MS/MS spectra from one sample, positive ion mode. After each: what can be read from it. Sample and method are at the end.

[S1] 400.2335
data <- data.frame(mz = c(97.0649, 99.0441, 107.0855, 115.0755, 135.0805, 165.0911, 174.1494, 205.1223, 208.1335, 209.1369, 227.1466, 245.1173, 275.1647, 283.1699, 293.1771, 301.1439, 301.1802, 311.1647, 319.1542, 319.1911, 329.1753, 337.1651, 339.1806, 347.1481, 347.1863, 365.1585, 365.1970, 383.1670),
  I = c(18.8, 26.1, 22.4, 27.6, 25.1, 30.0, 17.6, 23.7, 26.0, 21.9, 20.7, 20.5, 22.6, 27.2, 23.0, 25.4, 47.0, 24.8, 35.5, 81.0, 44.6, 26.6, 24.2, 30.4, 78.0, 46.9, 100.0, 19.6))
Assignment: Ion formula C20H34NO7+; adduct and structure open. (p = 0.99). RT = 6.1 min.
Peak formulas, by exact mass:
- m/z 97.0649 C6H9O+
- m/z 99.0441 C5H7O2+
- m/z 107.0855 C8H11+
- m/z 115.0755 C6H11O2+
- m/z 135.0805 C9H11O+
- m/z 165.0911 C10H13O2+
- m/z 174.1494 C9H20NO2+
- m/z 205.1223 C13H17O2+
- m/z 208.1335 C12H18NO2+
- m/z 275.1647 C17H23O3+
- m/z 283.1699 C19H23O2+
- m/z 301.1439 C18H21O4+ (C2H13NO3 lost)
- m/z 301.1802 C19H25O3+ (CH9NO4 lost)
- m/z 311.1647 C20H23O3+ (H11NO4 lost)
- m/z 319.1542 C18H23O5+ (C2H11NO2 lost)
- m/z 319.1911 C19H27O4+ (CH7NO3 lost)
- m/z 329.1753 C20H25O4+ (H9NO3 lost)
- m/z 337.1651 C18H25O6+ (C2H9NO lost)
- m/z 339.1806 C18H27O6+ (C2H7NO lost)
- m/z 347.1863 C20H27O5+ (2 H2O + NH3 lost)
- m/z 365.1970 C20H29O6+ (H2O + NH3 lost)

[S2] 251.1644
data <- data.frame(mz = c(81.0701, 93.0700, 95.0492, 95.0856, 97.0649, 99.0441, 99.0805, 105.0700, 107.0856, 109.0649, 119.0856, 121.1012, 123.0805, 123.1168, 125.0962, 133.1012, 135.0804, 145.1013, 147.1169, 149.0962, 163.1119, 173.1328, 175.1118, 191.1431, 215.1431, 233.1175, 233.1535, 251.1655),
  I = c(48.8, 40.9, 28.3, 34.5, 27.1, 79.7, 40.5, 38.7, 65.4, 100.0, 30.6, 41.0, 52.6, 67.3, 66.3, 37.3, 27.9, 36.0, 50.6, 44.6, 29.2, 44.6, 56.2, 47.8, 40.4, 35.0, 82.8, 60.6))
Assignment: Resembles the [M+H-2H2O]+ spectrum of Dihydroartemisinin (CC1CCC2C(C)C(O)OC3OC4(C)CCC1C32OO4, m/z 249.1485); the precursor differs by +H2. 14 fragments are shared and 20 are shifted. That gives C15H23O3+. Treat the relationship as a lead only. RT = 6.2 min.
Peak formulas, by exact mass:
- m/z 81.0701 C6H9+
- m/z 93.0700 C7H9+
- m/z 95.0492 C6H7O+
- m/z 95.0856 C7H11+
- m/z 97.0649 C6H9O+
- m/z 99.0805 C6H11O+
- m/z 105.0700 C8H9+
- m/z 107.0856 C8H11+
- m/z 109.0649 C7H9O+
- m/z 119.0856 C9H11+
- m/z 121.1012 C9H13+
- m/z 123.0805 C8H11O+
- m/z 123.1168 C9H15+
- m/z 125.0962 C8H13O+
- m/z 133.1012 C10H13+
- m/z 135.0804 C9H11O+
- m/z 145.1013 C11H13+
- m/z 147.1169 C11H15+
- m/z 149.0962 C10H13O+
- m/z 163.1119 C11H15O+ (C4H8O2 lost)
- m/z 173.1328 C13H17+ (C2H6O3 lost)
- m/z 175.1118 C12H15O+ (C3H8O2 lost)
- m/z 191.1431 C13H19O+ (C2H4O2 lost)
- m/z 215.1431 C15H19O+ (2 H2O lost)
- m/z 233.1535 C15H21O2+ (H2O lost)
- m/z 251.1655 C15H23O3+ (precursor)

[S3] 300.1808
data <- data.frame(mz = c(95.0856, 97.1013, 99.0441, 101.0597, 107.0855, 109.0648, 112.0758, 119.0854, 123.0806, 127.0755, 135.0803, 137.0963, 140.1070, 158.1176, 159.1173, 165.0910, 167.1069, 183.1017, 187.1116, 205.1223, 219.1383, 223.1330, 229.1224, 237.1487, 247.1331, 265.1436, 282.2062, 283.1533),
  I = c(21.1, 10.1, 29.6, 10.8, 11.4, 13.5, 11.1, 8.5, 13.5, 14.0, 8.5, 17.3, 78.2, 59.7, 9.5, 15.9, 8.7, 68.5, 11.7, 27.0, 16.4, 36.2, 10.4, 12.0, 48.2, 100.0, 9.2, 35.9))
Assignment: Ion formula C15H26NO5+; adduct and structure open. (p = 1.00). RT = 6.2 min.
Peak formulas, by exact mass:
- m/z 95.0856 C7H11+
- m/z 97.1013 C7H13+
- m/z 99.0441 C5H7O2+
- m/z 101.0597 C5H9O2+
- m/z 107.0855 C8H11+
- m/z 109.0648 C7H9O+
- m/z 119.0854 C9H11+
- m/z 123.0806 C8H11O+
- m/z 127.0755 C7H11O2+
- m/z 135.0803 C9H11O+
- m/z 137.0963 C9H13O+
- m/z 158.1176 C8H16NO2+
- m/z 159.1173 C12H15+
- m/z 165.0910 C10H13O2+
- m/z 167.1069 C10H15O2+
- m/z 183.1017 C10H15O3+
- m/z 187.1116 C13H15O+
- m/z 205.1223 C13H17O2+ (C2H9NO3 lost)
- m/z 219.1383 C14H19O2+ (CH7NO3 lost)
- m/z 223.1330 C13H19O3+ (C2H7NO2 lost)
- m/z 229.1224 C15H17O2+ (H9NO3 lost)
- m/z 237.1487 C14H21O3+ (CH5NO2 lost)
- m/z 247.1331 C15H19O3+ (2 H2O + NH3 lost)
- m/z 265.1436 C15H21O4+ (H2O + NH3 lost)
- m/z 283.1533 C15H23O5+ (NH3 lost)

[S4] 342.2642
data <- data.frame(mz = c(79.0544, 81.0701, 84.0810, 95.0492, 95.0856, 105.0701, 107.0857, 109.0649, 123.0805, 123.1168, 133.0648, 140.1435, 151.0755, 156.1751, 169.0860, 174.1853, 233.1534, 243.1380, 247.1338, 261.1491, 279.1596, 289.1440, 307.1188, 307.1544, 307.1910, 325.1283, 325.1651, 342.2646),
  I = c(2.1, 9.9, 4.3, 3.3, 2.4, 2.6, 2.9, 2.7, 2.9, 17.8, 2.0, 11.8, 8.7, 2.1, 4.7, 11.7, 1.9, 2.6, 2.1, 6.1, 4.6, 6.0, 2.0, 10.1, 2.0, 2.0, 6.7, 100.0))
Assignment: Ion formula C19H36NO4+; adduct and structure open. (p = 0.98). RT = 6.2 min.
Peak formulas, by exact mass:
- m/z 79.0544 C6H7+
- m/z 81.0701 C6H9+
- m/z 84.0810 C5H10N+
- m/z 95.0492 C6H7O+
- m/z 95.0856 C7H11+
- m/z 105.0701 C8H9+
- m/z 107.0857 C8H11+
- m/z 109.0649 C7H9O+
- m/z 123.0805 C8H11O+
- m/z 123.1168 C9H15+
- m/z 133.0648 C9H9O+
- m/z 140.1435 C9H18N+
- m/z 151.0755 C9H11O2+
- m/z 156.1751 C10H22N+
- m/z 169.0860 C9H13O3+
- m/z 174.1853 C10H24NO+
- m/z 342.2646 C19H36NO4+ (precursor)

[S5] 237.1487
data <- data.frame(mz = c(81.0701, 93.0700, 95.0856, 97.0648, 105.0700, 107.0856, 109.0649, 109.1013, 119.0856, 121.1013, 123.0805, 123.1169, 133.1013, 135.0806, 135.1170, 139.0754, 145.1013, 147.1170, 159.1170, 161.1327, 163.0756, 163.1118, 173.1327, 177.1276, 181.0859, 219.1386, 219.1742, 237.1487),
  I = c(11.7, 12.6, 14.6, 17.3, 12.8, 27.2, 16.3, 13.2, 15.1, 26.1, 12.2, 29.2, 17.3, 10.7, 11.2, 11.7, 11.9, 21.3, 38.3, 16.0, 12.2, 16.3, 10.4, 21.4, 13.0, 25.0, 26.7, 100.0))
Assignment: Level 3: related to the [M+H]+ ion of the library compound, CC1=C(CCC(C)CC(=O)O)C2(C)CCCC(C)(C)C2C(=O)C1, with -C6H12 (-84.0939 Da). (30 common, 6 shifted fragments) That gives C14H20O3 ([M+H]+). The scaffold is a hypothesis. RT = 6.2 min.
Peak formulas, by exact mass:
- m/z 81.0701 C6H9+
- m/z 93.0700 C7H9+
- m/z 95.0856 C7H11+
- m/z 97.0648 C6H9O+
- m/z 105.0700 C8H9+
- m/z 107.0856 C8H11+
- m/z 109.0649 C7H9O+
- m/z 109.1013 C8H13+
- m/z 119.0856 C9H11+
- m/z 121.1013 C9H13+
- m/z 123.0805 C8H11O+
- m/z 123.1169 C9H15+
- m/z 133.1013 C10H13+
- m/z 135.0806 C9H11O+
- m/z 135.1170 C10H15+
- m/z 145.1013 C11H13+ (C3H8O3 lost)
- m/z 147.1170 C11H15+ (C3H6O3 lost)
- m/z 159.1170 C12H15+ (C2H6O3 lost)
- m/z 161.1327 C12H17+ (C2H4O3 lost)
- m/z 163.0756 C10H11O2+ (C4H10O lost)
- m/z 163.1118 C11H15O+ (C3H6O2 lost)
- m/z 173.1327 C13H17+ (CH2O2 + H2O lost)
- m/z 177.1276 C12H17O+ (C2H4O2 lost)
- m/z 219.1386 C14H19O2+ (H2O lost)
- m/z 237.1487 C14H21O3+ (precursor)

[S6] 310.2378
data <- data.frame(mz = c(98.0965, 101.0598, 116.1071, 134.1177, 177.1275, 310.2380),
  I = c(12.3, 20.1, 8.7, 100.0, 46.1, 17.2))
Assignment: Ion C18H32NO3+, likely [M+H]+ of C18H31NO3; structure open. (p = 0.95). RT = 6.2 min.
Peak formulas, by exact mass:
- m/z 98.0965 C6H12N+
- m/z 101.0598 C5H9O2+
- m/z 116.1071 C6H14NO+
- m/z 134.1177 C6H16NO2+
- m/z 177.1275 C12H17O+
- m/z 310.2380 C18H32NO3+ (precursor)

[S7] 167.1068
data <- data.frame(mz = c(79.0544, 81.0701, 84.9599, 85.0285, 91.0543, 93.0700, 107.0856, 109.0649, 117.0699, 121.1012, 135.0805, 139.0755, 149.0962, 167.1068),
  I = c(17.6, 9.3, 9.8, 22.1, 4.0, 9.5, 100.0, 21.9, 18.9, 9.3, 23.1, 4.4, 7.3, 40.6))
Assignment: Ion formula C10H15O2+; adduct and structure open. (p = 1.00). RT = 6.2 min.
Peak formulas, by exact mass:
- m/z 79.0544 C6H7+ (C4H8O2 lost)
- m/z 81.0701 C6H9+ (C4H6O2 lost)
- m/z 85.0285 C4H5O2+ (C6H10 lost)
- m/z 91.0543 C7H7+ (C3H8O2 lost)
- m/z 93.0700 C7H9+ (C3H6O2 lost)
- m/z 107.0856 C8H11+ (C2H4O2 lost)
- m/z 109.0649 C7H9O+ (C3H6O lost)
- m/z 117.0699 C9H9+ (CH6O2 lost)
- m/z 121.1012 C9H13+ (CH2O2 lost)
- m/z 135.0805 C9H11O+ (CH4O lost)
- m/z 139.0755 C8H11O2+ (C2H4 lost)
- m/z 149.0962 C10H13O+ (H2O lost)
- m/z 167.1068 C10H15O2+ (precursor)

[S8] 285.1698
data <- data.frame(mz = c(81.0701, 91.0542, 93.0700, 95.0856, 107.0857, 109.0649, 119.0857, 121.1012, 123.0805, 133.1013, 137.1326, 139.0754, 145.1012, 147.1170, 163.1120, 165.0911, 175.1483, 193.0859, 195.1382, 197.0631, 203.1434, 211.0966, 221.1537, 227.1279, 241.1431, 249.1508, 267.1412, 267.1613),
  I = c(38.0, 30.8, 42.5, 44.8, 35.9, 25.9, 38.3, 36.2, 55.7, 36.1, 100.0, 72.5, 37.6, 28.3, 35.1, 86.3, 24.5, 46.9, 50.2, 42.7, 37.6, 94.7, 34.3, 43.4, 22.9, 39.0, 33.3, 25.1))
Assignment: Ion formula C15H25O5+; adduct and structure open. (p = 1.00). RT = 6.2 min.
Peak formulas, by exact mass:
- m/z 81.0701 C6H9+
- m/z 91.0542 C7H7+
- m/z 93.0700 C7H9+
- m/z 95.0856 C7H11+
- m/z 107.0857 C8H11+
- m/z 109.0649 C7H9O+
- m/z 119.0857 C9H11+
- m/z 121.1012 C9H13+
- m/z 123.0805 C8H11O+
- m/z 133.1013 C10H13+
- m/z 137.1326 C10H17+
- m/z 139.0754 C8H11O2+
- m/z 145.1012 C11H13+
- m/z 147.1170 C11H15+
- m/z 163.1120 C11H15O+
- m/z 165.0911 C10H13O2+
- m/z 175.1483 C13H19+
- m/z 195.1382 C12H19O2+ (C3H6O3 lost)
- m/z 203.1434 C14H19O+ (CH6O4 lost)
- m/z 211.0966 C11H15O4+ (C4H10O lost)
- m/z 221.1537 C14H21O2+ (CH2O2 + H2O lost)
- m/z 227.1279 C12H19O4+ (C3H6O lost)
- m/z 241.1431 C13H21O4+ (C2H4O lost)

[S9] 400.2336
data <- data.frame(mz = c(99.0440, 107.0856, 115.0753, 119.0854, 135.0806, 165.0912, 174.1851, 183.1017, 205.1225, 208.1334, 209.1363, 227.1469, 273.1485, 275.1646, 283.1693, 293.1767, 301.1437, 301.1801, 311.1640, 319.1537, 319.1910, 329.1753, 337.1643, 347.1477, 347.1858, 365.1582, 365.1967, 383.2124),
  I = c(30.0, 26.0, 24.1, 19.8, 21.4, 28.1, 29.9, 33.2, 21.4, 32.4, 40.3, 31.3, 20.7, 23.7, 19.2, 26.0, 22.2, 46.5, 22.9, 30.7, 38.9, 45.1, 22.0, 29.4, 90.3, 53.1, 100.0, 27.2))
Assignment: Ion formula C20H34NO7+; adduct and structure open. (p = 0.97). RT = 6.3 min.
Peak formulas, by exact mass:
- m/z 99.0440 C5H7O2+
- m/z 107.0856 C8H11+
- m/z 115.0753 C6H11O2+
- m/z 119.0854 C9H11+
- m/z 135.0806 C9H11O+
- m/z 165.0912 C10H13O2+
- m/z 174.1851 C10H24NO+
- m/z 183.1017 C10H15O3+
- m/z 205.1225 C13H17O2+
- m/z 208.1334 C12H18NO2+
- m/z 273.1485 C17H21O3+
- m/z 275.1646 C17H23O3+
- m/z 283.1693 C19H23O2+
- m/z 301.1437 C18H21O4+ (C2H13NO3 lost)
- m/z 301.1801 C19H25O3+ (CH9NO4 lost)
- m/z 311.1640 C20H23O3+ (H11NO4 lost)
- m/z 319.1537 C18H23O5+ (C2H11NO2 lost)
- m/z 319.1910 C19H27O4+ (CH7NO3 lost)
- m/z 329.1753 C20H25O4+ (H9NO3 lost)
- m/z 337.1643 C18H25O6+ (C2H9NO lost)
- m/z 347.1858 C20H27O5+ (2 H2O + NH3 lost)
- m/z 365.1967 C20H29O6+ (H2O + NH3 lost)

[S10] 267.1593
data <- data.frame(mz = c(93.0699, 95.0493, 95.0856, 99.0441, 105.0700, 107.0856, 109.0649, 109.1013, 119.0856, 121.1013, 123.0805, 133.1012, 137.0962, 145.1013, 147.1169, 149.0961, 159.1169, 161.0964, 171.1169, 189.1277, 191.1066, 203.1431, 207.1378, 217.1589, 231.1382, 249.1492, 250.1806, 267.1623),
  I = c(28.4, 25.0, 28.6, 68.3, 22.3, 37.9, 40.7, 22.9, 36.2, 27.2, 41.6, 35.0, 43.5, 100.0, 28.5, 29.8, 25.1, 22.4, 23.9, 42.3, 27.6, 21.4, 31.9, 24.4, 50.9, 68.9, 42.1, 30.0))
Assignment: Ion formula C15H23O4+; adduct and structure open. (p = 1.00). RT = 6.3 min.
Peak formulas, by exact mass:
- m/z 93.0699 C7H9+
- m/z 95.0493 C6H7O+
- m/z 95.0856 C7H11+
- m/z 99.0441 C5H7O2+
- m/z 105.0700 C8H9+
- m/z 107.0856 C8H11+
- m/z 109.0649 C7H9O+
- m/z 109.1013 C8H13+
- m/z 119.0856 C9H11+
- m/z 121.1013 C9H13+
- m/z 123.0805 C8H11O+
- m/z 133.1012 C10H13+
- m/z 137.0962 C9H13O+
- m/z 145.1013 C11H13+
- m/z 147.1169 C11H15+
- m/z 149.0961 C10H13O+
- m/z 159.1169 C12H15+
- m/z 161.0964 C11H13O+
- m/z 171.1169 C13H15+ (C2H8O4 lost)
- m/z 189.1277 C13H17O+ (C2H6O3 lost)
- m/z 191.1066 C12H15O2+ (C3H8O2 lost)
- m/z 203.1431 C14H19O+ (CH2O2 + H2O lost)
- m/z 207.1378 C13H19O2+ (C2H4O2 lost)
- m/z 231.1382 C15H19O2+ (2 H2O lost)
- m/z 249.1492 C15H21O3+ (H2O lost)
- m/z 267.1623 C15H23O4+ (precursor)

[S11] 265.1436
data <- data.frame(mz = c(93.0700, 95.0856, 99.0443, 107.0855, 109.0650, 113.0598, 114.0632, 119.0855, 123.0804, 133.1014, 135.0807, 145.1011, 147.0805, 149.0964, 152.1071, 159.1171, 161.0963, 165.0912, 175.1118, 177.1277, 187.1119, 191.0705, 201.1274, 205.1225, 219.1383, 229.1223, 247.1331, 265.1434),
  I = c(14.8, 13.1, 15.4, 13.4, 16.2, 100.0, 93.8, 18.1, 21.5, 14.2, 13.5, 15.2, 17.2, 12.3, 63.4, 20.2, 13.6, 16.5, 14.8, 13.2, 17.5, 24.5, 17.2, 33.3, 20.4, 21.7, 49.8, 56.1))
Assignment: Ion formula C15H21O4+; adduct and structure open. (p = 1.00). RT = 6.3 min.
Peak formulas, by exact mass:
- m/z 93.0700 C7H9+
- m/z 95.0856 C7H11+
- m/z 99.0443 C5H7O2+
- m/z 107.0855 C8H11+
- m/z 109.0650 C7H9O+
- m/z 113.0598 C6H9O2+
- m/z 119.0855 C9H11+
- m/z 123.0804 C8H11O+
- m/z 133.1014 C10H13+
- m/z 135.0807 C9H11O+
- m/z 145.1011 C11H13+
- m/z 147.0805 C10H11O+
- m/z 149.0964 C10H13O+
- m/z 159.1171 C12H15+
- m/z 161.0963 C11H13O+
- m/z 165.0912 C10H13O2+
- m/z 175.1118 C12H15O+ (C3H6O3 lost)
- m/z 177.1277 C12H17O+ (C3H4O3 lost)
- m/z 187.1119 C13H15O+ (C2H6O3 lost)
- m/z 191.0705 C11H11O3+ (C4H10O lost)
- m/z 201.1274 C14H17O+ (CH2O2 + H2O lost)
- m/z 205.1225 C13H17O2+ (C2H4O2 lost)
- m/z 219.1383 C14H19O2+ (CH2O2 lost)
- m/z 229.1223 C15H17O2+ (2 H2O lost)
- m/z 247.1331 C15H19O3+ (H2O lost)
- m/z 265.1434 C15H21O4+ (precursor)

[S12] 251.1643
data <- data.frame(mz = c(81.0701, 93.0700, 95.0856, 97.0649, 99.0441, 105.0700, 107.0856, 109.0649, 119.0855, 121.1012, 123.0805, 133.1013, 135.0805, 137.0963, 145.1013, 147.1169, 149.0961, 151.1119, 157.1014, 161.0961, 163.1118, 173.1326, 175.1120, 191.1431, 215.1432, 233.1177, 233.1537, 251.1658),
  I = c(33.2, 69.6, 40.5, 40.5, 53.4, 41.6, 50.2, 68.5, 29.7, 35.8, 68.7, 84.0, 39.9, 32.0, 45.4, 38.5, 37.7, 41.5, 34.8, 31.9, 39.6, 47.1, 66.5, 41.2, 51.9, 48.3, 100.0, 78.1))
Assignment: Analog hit: Dihydroartemisinin | CC1CCC2C(C)C(O)OC3OC4(C)CCC1C32OO4 | [M+H-2H2O]+ | delta +2.0157 | +H2. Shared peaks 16, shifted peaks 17. Ion formula C15H23O3+. The scaffold is a hypothesis. RT = 6.3 min.
Peak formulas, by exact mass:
- m/z 81.0701 C6H9+
- m/z 93.0700 C7H9+
- m/z 95.0856 C7H11+
- m/z 97.0649 C6H9O+
- m/z 105.0700 C8H9+
- m/z 107.0856 C8H11+
- m/z 109.0649 C7H9O+
- m/z 119.0855 C9H11+
- m/z 121.1012 C9H13+
- m/z 123.0805 C8H11O+
- m/z 133.1013 C10H13+
- m/z 135.0805 C9H11O+
- m/z 137.0963 C9H13O+
- m/z 145.1013 C11H13+
- m/z 147.1169 C11H15+
- m/z 149.0961 C10H13O+
- m/z 151.1119 C10H15O+
- m/z 157.1014 C12H13+ (C3H10O3 lost)
- m/z 161.0961 C11H13O+ (C4H10O2 lost)
- m/z 163.1118 C11H15O+ (C4H8O2 lost)
- m/z 173.1326 C13H17+ (C2H6O3 lost)
- m/z 175.1120 C12H15O+ (C3H8O2 lost)
- m/z 191.1431 C13H19O+ (C2H4O2 lost)
- m/z 215.1432 C15H19O+ (2 H2O lost)
- m/z 233.1537 C15H21O2+ (H2O lost)
- m/z 251.1658 C15H23O3+ (precursor)

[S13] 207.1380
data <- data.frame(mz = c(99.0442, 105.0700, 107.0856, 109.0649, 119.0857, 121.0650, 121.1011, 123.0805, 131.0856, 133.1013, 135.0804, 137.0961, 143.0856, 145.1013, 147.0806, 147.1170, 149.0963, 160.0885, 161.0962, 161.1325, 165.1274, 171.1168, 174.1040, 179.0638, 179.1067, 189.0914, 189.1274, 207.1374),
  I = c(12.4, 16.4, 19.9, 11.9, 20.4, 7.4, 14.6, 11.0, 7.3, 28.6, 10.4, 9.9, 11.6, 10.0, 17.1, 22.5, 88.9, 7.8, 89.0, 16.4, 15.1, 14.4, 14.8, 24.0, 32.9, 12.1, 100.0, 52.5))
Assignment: Ion formula C13H19O2+; adduct and structure open. (p = 1.00). RT = 6.3 min.
Peak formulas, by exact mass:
- m/z 99.0442 C5H7O2+
- m/z 105.0700 C8H9+
- m/z 107.0856 C8H11+
- m/z 109.0649 C7H9O+ (C6H10O lost)
- m/z 119.0857 C9H11+ (C4H8O2 lost)
- m/z 121.0650 C8H9O+ (C5H10O lost)
- m/z 121.1011 C9H13+ (C4H6O2 lost)
- m/z 123.0805 C8H11O+ (C5H8O lost)
- m/z 131.0856 C10H11+ (C3H8O2 lost)
- m/z 133.1013 C10H13+ (C3H6O2 lost)
- m/z 135.0804 C9H11O+ (C4H8O lost)
- m/z 137.0961 C9H13O+ (C4H6O lost)
- m/z 143.0856 C11H11+ (C2H8O2 lost)
- m/z 145.1013 C11H13+ (C2H6O2 lost)
- m/z 147.0806 C10H11O+ (C3H8O lost)
- m/z 147.1170 C11H15+ (C2H4O2 lost)
- m/z 149.0963 C10H13O+ (C3H6O lost)
- m/z 161.0962 C11H13O+ (C2H6O lost)
- m/z 161.1325 C12H17+ (CH2O2 lost)
- m/z 165.1274 C11H17O+ (C2H2O lost)
- m/z 171.1168 C13H15+ (2 H2O lost)
- m/z 174.1040 C12H14O+•
- m/z 179.1067 C11H15O2+ (C2H4 lost)
- m/z 189.1274 C13H17O+ (H2O lost)
- m/z 207.1374 C13H19O2+ (precursor)

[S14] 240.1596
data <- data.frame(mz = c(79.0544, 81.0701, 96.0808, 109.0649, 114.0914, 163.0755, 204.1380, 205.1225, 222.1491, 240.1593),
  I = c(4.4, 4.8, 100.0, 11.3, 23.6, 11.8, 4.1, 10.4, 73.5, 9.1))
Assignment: Ion formula C13H22NO3+; adduct and structure open. (p = 1.00). RT = 6.4 min.
Peak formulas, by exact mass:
- m/z 79.0544 C6H7+
- m/z 81.0701 C6H9+
- m/z 96.0808 C6H10N+
- m/z 109.0649 C7H9O+
- m/z 114.0914 C6H12NO+
- m/z 163.0755 C10H11O2+ (C3H11NO lost)
- m/z 204.1380 C13H18NO+ (2 H2O lost)
- m/z 205.1225 C13H17O2+ (H2O + NH3 lost)
- m/z 222.1491 C13H20NO2+ (H2O lost)
- m/z 240.1593 C13H22NO3+ (precursor)

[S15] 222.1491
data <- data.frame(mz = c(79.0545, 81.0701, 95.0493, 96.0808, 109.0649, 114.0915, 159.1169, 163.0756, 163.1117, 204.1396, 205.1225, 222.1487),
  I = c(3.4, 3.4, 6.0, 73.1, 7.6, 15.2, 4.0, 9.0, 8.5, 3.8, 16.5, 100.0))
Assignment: Ion formula C13H20NO2+; adduct and structure open. (p = 0.97). RT = 6.4 min.
Peak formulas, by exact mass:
- m/z 79.0545 C6H7+
- m/z 81.0701 C6H9+
- m/z 95.0493 C6H7O+
- m/z 96.0808 C6H10N+
- m/z 109.0649 C7H9O+
- m/z 114.0915 C6H12NO+
- m/z 159.1169 C12H15+ (CH5NO2 lost)
- m/z 163.0756 C10H11O2+ (C3H9N lost)
- m/z 163.1117 C11H15O+ (C2H5NO lost)
- m/z 205.1225 C13H17O2+ (NH3 lost)
- m/z 222.1487 C13H20NO2+ (precursor)

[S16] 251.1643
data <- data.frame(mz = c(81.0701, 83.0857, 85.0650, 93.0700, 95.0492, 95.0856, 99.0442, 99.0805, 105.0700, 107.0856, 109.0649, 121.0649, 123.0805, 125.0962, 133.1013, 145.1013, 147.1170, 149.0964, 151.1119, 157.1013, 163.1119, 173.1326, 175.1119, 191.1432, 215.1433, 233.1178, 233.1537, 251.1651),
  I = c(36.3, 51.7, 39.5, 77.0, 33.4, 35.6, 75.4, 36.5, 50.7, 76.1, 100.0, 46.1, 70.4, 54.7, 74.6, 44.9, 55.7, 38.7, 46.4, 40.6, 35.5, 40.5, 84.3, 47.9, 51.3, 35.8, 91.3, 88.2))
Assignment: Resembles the [M+H-2H2O]+ spectrum of Dihydroartemisinin (CC1CCC2C(C)C(O)OC3OC4(C)CCC1C32OO4, m/z 249.1485); the precursor differs by +H2. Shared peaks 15, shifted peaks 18. Ion formula C15H23O3+. The scaffold is a hypothesis. RT = 6.4 min.
Peak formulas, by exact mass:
- m/z 81.0701 C6H9+
- m/z 83.0857 C6H11+
- m/z 85.0650 C5H9O+
- m/z 93.0700 C7H9+
- m/z 95.0492 C6H7O+
- m/z 95.0856 C7H11+
- m/z 99.0805 C6H11O+
- m/z 105.0700 C8H9+
- m/z 107.0856 C8H11+
- m/z 109.0649 C7H9O+
- m/z 121.0649 C8H9O+
- m/z 123.0805 C8H11O+
- m/z 125.0962 C8H13O+
- m/z 133.1013 C10H13+
- m/z 145.1013 C11H13+
- m/z 147.1170 C11H15+
- m/z 149.0964 C10H13O+
- m/z 151.1119 C10H15O+
- m/z 157.1013 C12H13+ (C3H10O3 lost)
- m/z 163.1119 C11H15O+ (C4H8O2 lost)
- m/z 173.1326 C13H17+ (C2H6O3 lost)
- m/z 175.1119 C12H15O+ (C3H8O2 lost)
- m/z 191.1432 C13H19O+ (C2H4O2 lost)
- m/z 215.1433 C15H19O+ (2 H2O lost)
- m/z 233.1537 C15H21O2+ (H2O lost)
- m/z 251.1651 C15H23O3+ (precursor)

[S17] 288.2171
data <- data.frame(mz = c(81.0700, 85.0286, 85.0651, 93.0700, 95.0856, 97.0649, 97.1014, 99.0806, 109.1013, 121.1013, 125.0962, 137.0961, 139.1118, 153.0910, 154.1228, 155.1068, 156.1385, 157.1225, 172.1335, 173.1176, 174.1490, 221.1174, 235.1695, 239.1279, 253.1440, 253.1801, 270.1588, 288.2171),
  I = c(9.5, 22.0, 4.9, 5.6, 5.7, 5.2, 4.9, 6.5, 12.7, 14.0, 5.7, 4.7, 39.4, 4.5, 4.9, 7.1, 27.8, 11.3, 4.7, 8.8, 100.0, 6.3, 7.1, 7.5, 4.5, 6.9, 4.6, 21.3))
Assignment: Ion formula C15H30NO4+; adduct and structure open. (p = 0.99). RT = 6.4 min.
Peak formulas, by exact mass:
- m/z 81.0700 C6H9+
- m/z 85.0286 C4H5O2+
- m/z 85.0651 C5H9O+
- m/z 93.0700 C7H9+
- m/z 95.0856 C7H11+
- m/z 97.0649 C6H9O+
- m/z 97.1014 C7H13+
- m/z 99.0806 C6H11O+
- m/z 109.1013 C8H13+
- m/z 121.1013 C9H13+
- m/z 125.0962 C8H13O+
- m/z 137.0961 C9H13O+
- m/z 139.1118 C9H15O+
- m/z 153.0910 C9H13O2+
- m/z 154.1228 C9H16NO+
- m/z 155.1068 C9H15O2+
- m/z 156.1385 C9H18NO+
- m/z 157.1225 C9H17O2+
- m/z 172.1335 C9H18NO2+
- m/z 173.1176 C9H17O3+
- m/z 174.1490 C9H20NO2+
- m/z 235.1695 C15H23O2+ (2 H2O + NH3 lost)
- m/z 253.1801 C15H25O3+ (H2O + NH3 lost)
- m/z 288.2171 C15H30NO4+ (precursor)

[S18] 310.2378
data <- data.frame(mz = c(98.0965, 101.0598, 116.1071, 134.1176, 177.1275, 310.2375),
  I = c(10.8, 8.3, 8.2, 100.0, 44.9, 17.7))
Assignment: Ion C18H32NO3+, likely [M+H]+ of C18H31NO3; structure open. Class: Benzene and substituted derivatives. (p = 0.95). RT = 6.4 min.
Peak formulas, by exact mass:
- m/z 98.0965 C6H12N+
- m/z 101.0598 C5H9O2+
- m/z 116.1071 C6H14NO+
- m/z 134.1176 C6H16NO2+
- m/z 177.1275 C12H17O+
- m/z 310.2375 C18H32NO3+ (precursor)

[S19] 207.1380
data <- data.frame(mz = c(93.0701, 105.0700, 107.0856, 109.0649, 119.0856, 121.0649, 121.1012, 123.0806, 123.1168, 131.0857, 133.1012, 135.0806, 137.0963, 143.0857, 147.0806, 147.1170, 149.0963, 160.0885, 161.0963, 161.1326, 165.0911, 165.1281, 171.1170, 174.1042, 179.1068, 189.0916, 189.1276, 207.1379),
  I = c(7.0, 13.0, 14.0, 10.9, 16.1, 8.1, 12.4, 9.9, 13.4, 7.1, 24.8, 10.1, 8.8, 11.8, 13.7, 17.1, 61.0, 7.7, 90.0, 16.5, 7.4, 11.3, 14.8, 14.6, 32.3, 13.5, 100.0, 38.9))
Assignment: Ion formula C13H19O2+; adduct and structure open. (p = 1.00). RT = 6.4 min.
Peak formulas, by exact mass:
- m/z 93.0701 C7H9+
- m/z 105.0700 C8H9+
- m/z 107.0856 C8H11+
- m/z 109.0649 C7H9O+ (C6H10O lost)
- m/z 119.0856 C9H11+ (C4H8O2 lost)
- m/z 121.0649 C8H9O+ (C5H10O lost)
- m/z 121.1012 C9H13+ (C4H6O2 lost)
- m/z 123.0806 C8H11O+ (C5H8O lost)
- m/z 123.1168 C9H15+ (C4H4O2 lost)
- m/z 131.0857 C10H11+ (C3H8O2 lost)
- m/z 133.1012 C10H13+ (C3H6O2 lost)
- m/z 135.0806 C9H11O+ (C4H8O lost)
- m/z 137.0963 C9H13O+ (C4H6O lost)
- m/z 143.0857 C11H11+ (C2H8O2 lost)
- m/z 147.0806 C10H11O+ (C3H8O lost)
- m/z 147.1170 C11H15+ (C2H4O2 lost)
- m/z 149.0963 C10H13O+ (C3H6O lost)
- m/z 161.0963 C11H13O+ (C2H6O lost)
- m/z 161.1326 C12H17+ (CH2O2 lost)
- m/z 165.0911 C10H13O2+ (C3H6 lost)
- m/z 165.1281 C11H17O+ (C2H2O lost)
- m/z 171.1170 C13H15+ (2 H2O lost)
- m/z 174.1042 C12H14O+•
- m/z 179.1068 C11H15O2+ (C2H4 lost)
- m/z 189.1276 C13H17O+ (H2O lost)
- m/z 207.1379 C13H19O2+ (precursor)

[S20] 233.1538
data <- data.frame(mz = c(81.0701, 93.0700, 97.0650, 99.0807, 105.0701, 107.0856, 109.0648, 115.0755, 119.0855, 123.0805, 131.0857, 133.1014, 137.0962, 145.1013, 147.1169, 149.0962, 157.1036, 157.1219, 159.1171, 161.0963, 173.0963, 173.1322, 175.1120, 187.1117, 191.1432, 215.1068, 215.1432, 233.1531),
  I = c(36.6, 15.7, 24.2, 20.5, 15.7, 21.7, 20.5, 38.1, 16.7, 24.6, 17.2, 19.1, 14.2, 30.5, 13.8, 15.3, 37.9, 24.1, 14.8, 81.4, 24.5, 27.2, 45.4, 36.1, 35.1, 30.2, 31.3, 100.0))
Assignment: Ion formula C15H21O2+; adduct and structure open. (p = 1.00). RT = 6.4 min.
Peak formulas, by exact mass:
- m/z 81.0701 C6H9+
- m/z 93.0700 C7H9+
- m/z 97.0650 C6H9O+
- m/z 99.0807 C6H11O+
- m/z 105.0701 C8H9+
- m/z 107.0856 C8H11+
- m/z 109.0648 C7H9O+
- m/z 115.0755 C6H11O2+
- m/z 119.0855 C9H11+
- m/z 123.0805 C8H11O+
- m/z 131.0857 C10H11+
- m/z 133.1014 C10H13+
- m/z 137.0962 C9H13O+ (C6H8O lost)
- m/z 145.1013 C11H13+ (C4H8O2 lost)
- m/z 147.1169 C11H15+ (C4H6O2 lost)
- m/z 149.0962 C10H13O+ (C5H8O lost)
- m/z 157.1219 C9H17O2+ (C6H4 lost)
- m/z 159.1171 C12H15+ (C3H6O2 lost)
- m/z 161.0963 C11H13O+ (C4H8O lost)
- m/z 173.0963 C12H13O+ (C3H8O lost)
- m/z 173.1322 C13H17+ (C2H4O2 lost)
- m/z 175.1120 C12H15O+ (C3H6O lost)
- m/z 187.1117 C13H15O+ (C2H6O lost)
- m/z 191.1432 C13H19O+ (C2H2O lost)
- m/z 215.1432 C15H19O+ (H2O lost)
- m/z 233.1531 C15H21O2+ (precursor)

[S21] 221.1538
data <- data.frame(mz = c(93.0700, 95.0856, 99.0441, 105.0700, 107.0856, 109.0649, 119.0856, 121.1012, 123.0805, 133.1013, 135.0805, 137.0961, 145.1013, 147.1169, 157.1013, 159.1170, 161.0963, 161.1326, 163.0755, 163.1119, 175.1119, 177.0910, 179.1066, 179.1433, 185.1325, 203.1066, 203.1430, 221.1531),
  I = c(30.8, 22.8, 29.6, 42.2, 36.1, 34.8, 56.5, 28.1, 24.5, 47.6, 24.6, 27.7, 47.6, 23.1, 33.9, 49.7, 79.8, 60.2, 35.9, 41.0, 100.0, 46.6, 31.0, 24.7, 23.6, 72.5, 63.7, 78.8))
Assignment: Ion formula C14H21O2+; adduct and structure open. (p = 1.00). RT = 6.4 min.
Peak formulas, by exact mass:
- m/z 93.0700 C7H9+
- m/z 95.0856 C7H11+
- m/z 99.0441 C5H7O2+
- m/z 105.0700 C8H9+
- m/z 107.0856 C8H11+
- m/z 109.0649 C7H9O+
- m/z 119.0856 C9H11+
- m/z 121.1012 C9H13+
- m/z 123.0805 C8H11O+ (C6H10O lost)
- m/z 133.1013 C10H13+ (C4H8O2 lost)
- m/z 135.0805 C9H11O+ (C5H10O lost)
- m/z 137.0961 C9H13O+ (C5H8O lost)
- m/z 145.1013 C11H13+ (C3H8O2 lost)
- m/z 147.1169 C11H15+ (C3H6O2 lost)
- m/z 157.1013 C12H13+ (C2H8O2 lost)
- m/z 159.1170 C12H15+ (C2H6O2 lost)
- m/z 161.0963 C11H13O+ (C3H8O lost)
- m/z 161.1326 C12H17+ (C2H4O2 lost)
- m/z 163.0755 C10H11O2+ (C4H10 lost)
- m/z 163.1119 C11H15O+ (C3H6O lost)
- m/z 175.1119 C12H15O+ (C2H6O lost)
- m/z 177.0910 C11H13O2+ (C3H8 lost)
- m/z 179.1066 C11H15O2+ (C3H6 lost)
- m/z 179.1433 C12H19O+ (C2H2O lost)
- m/z 185.1325 C14H17+ (2 H2O lost)
- m/z 203.1430 C14H19O+ (H2O lost)
- m/z 221.1531 C14H21O2+ (precursor)

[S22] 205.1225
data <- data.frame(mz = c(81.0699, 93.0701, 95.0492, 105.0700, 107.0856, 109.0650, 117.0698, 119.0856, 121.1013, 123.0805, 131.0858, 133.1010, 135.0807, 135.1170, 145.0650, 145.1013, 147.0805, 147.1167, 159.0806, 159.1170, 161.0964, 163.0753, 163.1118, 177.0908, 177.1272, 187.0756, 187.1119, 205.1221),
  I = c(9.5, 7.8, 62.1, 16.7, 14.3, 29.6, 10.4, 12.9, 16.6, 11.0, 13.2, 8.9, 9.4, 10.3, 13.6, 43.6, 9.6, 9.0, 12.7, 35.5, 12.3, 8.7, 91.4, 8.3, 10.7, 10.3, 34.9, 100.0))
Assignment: Ion formula C13H17O2+; adduct and structure open. (p = 1.00). RT = 6.4 min.
Peak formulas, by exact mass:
- m/z 81.0699 C6H9+
- m/z 93.0701 C7H9+
- m/z 95.0492 C6H7O+
- m/z 105.0700 C8H9+
- m/z 107.0856 C8H11+ (C5H6O2 lost)
- m/z 109.0650 C7H9O+ (C6H8O lost)
- m/z 117.0698 C9H9+ (C4H8O2 lost)
- m/z 119.0856 C9H11+ (C4H6O2 lost)
- m/z 121.1013 C9H13+ (C4H4O2 lost)
- m/z 123.0805 C8H11O+ (C5H6O lost)
- m/z 131.0858 C10H11+ (C3H6O2 lost)
- m/z 133.1010 C10H13+ (C3H4O2 lost)
- m/z 135.0807 C9H11O+ (C4H6O lost)
- m/z 135.1170 C10H15+ (C3H2O2 lost)
- m/z 145.0650 C10H9O+ (C3H8O lost)
- m/z 145.1013 C11H13+ (C2H4O2 lost)
- m/z 147.0805 C10H11O+ (C3H6O lost)
- m/z 147.1167 C11H15+ (C2H2O2 lost)
- m/z 159.0806 C11H11O+ (C2H6O lost)
- m/z 159.1170 C12H15+ (CH2O2 lost)
- m/z 161.0964 C11H13O+ (C2H4O lost)
- m/z 163.0753 C10H11O2+ (C3H6 lost)
- m/z 163.1118 C11H15O+ (C2H2O lost)
- m/z 177.0908 C11H13O2+ (C2H4 lost)
- m/z 177.1272 C12H17O+ (CO lost)
- m/z 187.1119 C13H15O+ (H2O lost)
- m/z 205.1221 C13H17O2+ (precursor)

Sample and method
Source given for the study: environmental samples
Mass spectrometer: Q Exactive
Study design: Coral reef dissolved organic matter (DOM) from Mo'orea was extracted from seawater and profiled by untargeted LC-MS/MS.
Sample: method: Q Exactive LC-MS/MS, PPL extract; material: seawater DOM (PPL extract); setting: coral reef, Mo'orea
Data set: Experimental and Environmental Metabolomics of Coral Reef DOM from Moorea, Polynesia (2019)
